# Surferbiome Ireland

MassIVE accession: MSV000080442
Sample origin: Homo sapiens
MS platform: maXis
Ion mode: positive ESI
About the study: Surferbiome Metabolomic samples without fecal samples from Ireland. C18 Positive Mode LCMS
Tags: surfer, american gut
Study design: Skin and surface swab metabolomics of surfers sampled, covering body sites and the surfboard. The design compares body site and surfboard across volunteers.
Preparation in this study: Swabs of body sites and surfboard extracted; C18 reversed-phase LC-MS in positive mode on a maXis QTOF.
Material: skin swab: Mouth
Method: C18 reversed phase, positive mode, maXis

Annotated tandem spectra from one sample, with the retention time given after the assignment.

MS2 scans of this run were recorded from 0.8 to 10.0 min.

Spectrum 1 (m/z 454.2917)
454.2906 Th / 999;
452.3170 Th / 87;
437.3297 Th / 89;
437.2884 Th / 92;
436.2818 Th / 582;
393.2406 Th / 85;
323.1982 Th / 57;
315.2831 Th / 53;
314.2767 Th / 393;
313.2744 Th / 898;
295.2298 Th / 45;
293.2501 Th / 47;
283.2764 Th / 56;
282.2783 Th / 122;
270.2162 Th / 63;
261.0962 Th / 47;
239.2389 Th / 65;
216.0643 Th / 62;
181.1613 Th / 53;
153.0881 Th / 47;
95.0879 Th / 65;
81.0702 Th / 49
LPE 16:0, C21H44NO7P, [M+H]+; lysophosphatidylethanolamine by its class-specific fragments. The spectrum gives chain length, not branching or attachment site. Retention time: 356 s.
Peaks: 81.0702 C6H9+; 282.2783 C18H36NO+; 313.2744 C19H37O3+; 323.1982 C15H32O5P+; 393.2406 C19H38O6P+ (C2H7NO lost); 436.2818 C21H43NO6P+ (H2O lost); 454.2906 C21H45NO7P+ precursor

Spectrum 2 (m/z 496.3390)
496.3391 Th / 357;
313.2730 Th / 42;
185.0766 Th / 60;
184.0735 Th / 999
Ion formula C24H51NO7P+; adduct and structure open. Retention time: 358 s.
Peaks: 184.0735 C5H15NO4P+; 313.2730 C19H37O3+; 496.3391 C24H51NO7P+ precursor

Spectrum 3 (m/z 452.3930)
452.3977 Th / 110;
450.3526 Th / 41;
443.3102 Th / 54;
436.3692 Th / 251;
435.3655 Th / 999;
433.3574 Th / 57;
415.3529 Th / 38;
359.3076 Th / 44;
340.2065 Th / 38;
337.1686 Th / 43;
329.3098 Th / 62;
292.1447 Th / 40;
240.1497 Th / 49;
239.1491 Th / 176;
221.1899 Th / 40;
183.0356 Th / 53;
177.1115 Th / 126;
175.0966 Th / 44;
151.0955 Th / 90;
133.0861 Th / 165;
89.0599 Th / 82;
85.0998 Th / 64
Ion C24H54NO6+, likely [M+NH4]+ of C24H50O6; structure open. Class: Organooxygen compounds. Retention time: 423 s.
Peaks: 151.0955 C6H15O4+; 175.0966 C8H15O4+; 239.1491 C10H23O6+; 435.3655 C24H51O6+ (NH3 lost); 452.3977 C24H54NO6+ precursor
Chance of each structure for C24H50O6 [M+NH4]+: CCCCCCCCCCCCCCOCCOCCOCCOCCOCCO (52%); something else (48%)

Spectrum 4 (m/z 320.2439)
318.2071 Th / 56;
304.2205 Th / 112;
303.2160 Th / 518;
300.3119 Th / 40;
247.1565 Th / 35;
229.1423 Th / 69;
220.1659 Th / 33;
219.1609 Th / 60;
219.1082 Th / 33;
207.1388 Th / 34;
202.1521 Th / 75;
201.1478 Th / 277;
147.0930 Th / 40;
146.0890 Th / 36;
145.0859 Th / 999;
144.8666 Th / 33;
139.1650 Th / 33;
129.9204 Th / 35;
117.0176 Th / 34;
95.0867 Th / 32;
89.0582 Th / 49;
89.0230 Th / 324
Ion C16H34NO5+, likely [M+NH4]+ of C16H30O5; structure open. Retention time: 407 s.
Peaks: 89.0230 C3H5O3+; 145.0859 C7H13O3+; 201.1478 C11H21O3+; 303.2160 C16H31O5+ (NH3 lost)

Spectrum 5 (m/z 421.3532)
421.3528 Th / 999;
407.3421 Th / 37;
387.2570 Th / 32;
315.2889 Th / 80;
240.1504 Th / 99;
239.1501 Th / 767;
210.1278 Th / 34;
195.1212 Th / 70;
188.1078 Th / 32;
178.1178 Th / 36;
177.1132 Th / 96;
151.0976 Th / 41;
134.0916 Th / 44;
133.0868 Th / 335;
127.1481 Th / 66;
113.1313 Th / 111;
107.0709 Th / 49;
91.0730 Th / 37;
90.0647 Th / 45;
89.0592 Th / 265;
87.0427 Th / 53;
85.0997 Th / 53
Ion C23H49O6+, likely [M+H]+ of C23H48O6; structure open. Class: Organooxygen compounds. Retention time: 403 s.
Peaks: 107.0709 C4H11O3+; 127.1481 C9H19+; 239.1501 C10H23O6+; 315.2889 C19H39O3+; 421.3528 C23H49O6+ precursor
Chance of each structure for C23H48O6 [M+H]+: 2-[2-[2-[2-(2-tridecoxyethoxy)ethoxy]ethoxy]ethoxy]ethanol, CCCCCCCCCCCCCOCCOCCOCCOCCOCCO (46%); CC(C)CC(C)CC(C)CC(C)COCCOCCOCCOCCOCCO (4%); CC(C)CC(C)CCCC(C)CCOCCOCCOCCOCCOCCO (3%); something else (47%)

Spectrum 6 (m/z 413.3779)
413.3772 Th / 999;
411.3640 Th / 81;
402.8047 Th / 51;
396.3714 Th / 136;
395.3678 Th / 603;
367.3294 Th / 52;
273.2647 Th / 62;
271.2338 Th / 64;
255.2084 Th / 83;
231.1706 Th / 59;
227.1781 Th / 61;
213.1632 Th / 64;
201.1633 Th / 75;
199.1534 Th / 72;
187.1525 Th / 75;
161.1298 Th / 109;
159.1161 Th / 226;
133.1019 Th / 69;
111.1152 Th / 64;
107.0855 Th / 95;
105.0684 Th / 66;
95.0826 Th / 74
Ion formula C29H49O+; adduct and structure open. Retention time: 419 s.
Peaks: 107.0855 C8H11+; 133.1019 C10H13+; 159.1161 C12H15+; 201.1633 C15H21+; 213.1632 C16H21+; 227.1781 C17H23+; 395.3678 C29H47+ (H2O lost); 413.3772 C29H49O+ precursor
Chance of each structure: Ikshusterol, CCC(CCC(C)C1CCC2C3C(O)C=C4CC(O)CCC4(C)C3CCC12C)C(C)C as [M+H-H2O]+ (6%); CC(C)CCCC(C)C1CCC2C3=CC=C4CCC(O)CCC4(C)C(CCC21C)C3 as [M+H]+ (5%); something else (89%)

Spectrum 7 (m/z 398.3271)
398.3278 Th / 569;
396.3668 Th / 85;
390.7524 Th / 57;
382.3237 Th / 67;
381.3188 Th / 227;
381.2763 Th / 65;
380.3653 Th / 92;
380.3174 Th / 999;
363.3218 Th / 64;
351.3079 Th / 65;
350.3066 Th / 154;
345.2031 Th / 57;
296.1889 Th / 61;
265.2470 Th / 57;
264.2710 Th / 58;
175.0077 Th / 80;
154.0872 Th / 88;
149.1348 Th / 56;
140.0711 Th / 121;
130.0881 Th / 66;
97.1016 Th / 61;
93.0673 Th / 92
Ion formula C23H44NO4+; adduct and structure open. Retention time: 462 s.
Peaks: 97.1016 C7H13+; 140.0711 C7H10NO2+; 154.0872 C8H12NO2+; 350.3066 C22H40NO2+ (CH4O2 lost); 380.3174 C23H42NO3+ (H2O lost); 398.3278 C23H44NO4+ precursor
